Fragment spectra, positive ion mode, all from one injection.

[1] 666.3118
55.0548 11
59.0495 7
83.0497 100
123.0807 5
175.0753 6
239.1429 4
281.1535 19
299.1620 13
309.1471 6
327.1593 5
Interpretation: Likely formula C33H44O13 ([M+NH4]+, ion C33H48NO13+). Observed at 7.7 min.
Ranked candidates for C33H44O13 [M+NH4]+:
  C=C1C(OC(C)=O)C(OC(=O)C(C)=CC)C(=O)C(C)(C)C=CC(C)C(=O)C2(OC(C)=O)CC(C)(O)C(OC(C)=O)C2C1OC(C)=O: 10%
  C=C1C(OC(=O)C(C)=CC)C(OC(C)=O)C(=O)C(C)(C)C=CC(C)C(=O)C2(OC(C)=O)CC(C)(O)C(OC(C)=O)C2C1OC(C)=O: 3%
  something else: 87%
Fragment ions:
  55.0548 = C4H7+
  59.0495 = C3H7O+
  83.0497 = C5H7O+
  123.0807 = C8H11O+
  175.0753 = C11H11O2+
  239.1429 = C17H19O+
  281.1535 = C19H21O2+
  299.1620 = C19H23O3+
  309.1471 = C20H21O3+
  327.1593 = C20H23O4+

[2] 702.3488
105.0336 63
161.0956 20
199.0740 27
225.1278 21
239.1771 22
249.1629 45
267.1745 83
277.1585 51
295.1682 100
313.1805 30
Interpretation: Likely formula C37H48O12 ([M+NH4]+, ion C37H52NO12+). Observed at 9.6 min.
Fragment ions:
  105.0336 = C7H5O+
  161.0956 = C11H13O+
  199.0740 = C13H11O2+
  225.1278 = C16H17O+
  239.1771 = C18H23+
  249.1629 = C19H21+
  267.1745 = C19H23O+
  277.1585 = C20H21O+
  295.1682 = C20H23O2+
  313.1805 = C20H25O3+

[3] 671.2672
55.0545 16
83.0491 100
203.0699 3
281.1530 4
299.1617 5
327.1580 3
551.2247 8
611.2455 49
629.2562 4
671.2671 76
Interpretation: Likely formula C33H44O13 ([M+Na]+, ion C33H44NaO13+). Observed at 7.7 min.
Ranked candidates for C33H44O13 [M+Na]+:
  C=C1C(OC(C)=O)C(OC(=O)C(C)=CC)C(=O)C(C)(C)C=CC(C)C(=O)C2(OC(C)=O)CC(C)(O)C(OC(C)=O)C2C1OC(C)=O: 26%
  C=C1C(OC(=O)C(C)=CC)C(OC(C)=O)C(=O)C(C)(C)C=CC(C)C(=O)C2(OC(C)=O)CC(C)(O)C(OC(C)=O)C2C1OC(C)=O: 5%
  something else: 69%
Fragment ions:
  55.0545 = C4H7+
  83.0491 = C5H7O+
  611.2455 = C31H40NaO11+
  671.2671 = precursor

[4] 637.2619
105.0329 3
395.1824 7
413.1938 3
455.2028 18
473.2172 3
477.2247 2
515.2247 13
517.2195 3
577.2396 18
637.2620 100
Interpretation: Likely formula C33H42O11 ([M+Na]+, ion C33H42NaO11+). Likely class: Prenol lipids. Observed at 10.1 min.
Fragment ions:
  105.0329 = C7H5O+
  577.2396 = C31H38NaO9+
  637.2620 = precursor

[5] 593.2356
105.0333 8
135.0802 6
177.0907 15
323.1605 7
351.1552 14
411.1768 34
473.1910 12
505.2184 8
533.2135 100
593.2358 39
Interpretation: Likely formula C31H38O10 ([M+Na]+, ion C31H38NaO10+). Likely class: Prenol lipids. Observed at 12.6 min.
Fragment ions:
  105.0333 = C7H5O+
  135.0802 = C9H11O+
  177.0907 = C11H13O2+
  323.1605 = C19H24NaO3+
  351.1552 = C20H24NaO4+
  473.1910 = C27H30NaO6+
  533.2135 = C29H34NaO8+
  593.2358 = precursor

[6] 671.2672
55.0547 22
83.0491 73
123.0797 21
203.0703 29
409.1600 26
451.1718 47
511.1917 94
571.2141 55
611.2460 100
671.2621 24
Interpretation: Likely formula C33H44O13 ([M+Na]+, ion C33H44NaO13+). Observed at 11.6 min.
Fragment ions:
  55.0547 = C4H7+
  83.0491 = C5H7O+
  123.0797 = C8H11O+
  203.0703 = C12H11O3+
  409.1600 = C22H26NaO6+
  611.2460 = C31H40NaO11+
  671.2621 = precursor

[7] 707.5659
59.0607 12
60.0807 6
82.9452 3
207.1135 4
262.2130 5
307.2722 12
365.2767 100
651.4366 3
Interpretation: The ion is C38H76N4NaO6+. Likely class: Carboxylic acids and derivatives. Observed at 11.6 min.
Fragment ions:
  59.0607 = C2H7N2+
  60.0807 = C3H10N+

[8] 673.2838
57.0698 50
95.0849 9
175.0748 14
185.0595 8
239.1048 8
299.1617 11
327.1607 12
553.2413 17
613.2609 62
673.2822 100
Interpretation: Likely formula C33H46O13 ([M+Na]+, ion C33H46NaO13+). Observed at 7.5 min.
Fragment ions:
  57.0698 = C4H9+
  95.0849 = C7H11+
  175.0748 = C11H11O2+
  185.0595 = C12H9O2+
  327.1607 = C20H23O4+
  613.2609 = C31H42NaO11+
  673.2822 = precursor

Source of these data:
Source: Euphorbia amygdaloides ssp semiperfoliata
Study design: Supercritical fluid chromatography MS/MS of an extract and fractions from the plant Euphorbia amygdaloides ssp semiperfoliata collected in Corsica. The data characterise diterpene content of the extract and its fractions.
Preparation in this study: Plant extract and fractions analysed by supercritical fluid chromatography (CO2 with ethanol) on an Agilent 6540 QTOF.
Method: SFC-QTOF MS/MS, Agilent 6540, CO2 with ethanol
Title: SFC-MS/MS of extract and fractions from Euphorbia amygdaloides ssp semiperfoliata (Euphorbiaceae, plant)
MassIVE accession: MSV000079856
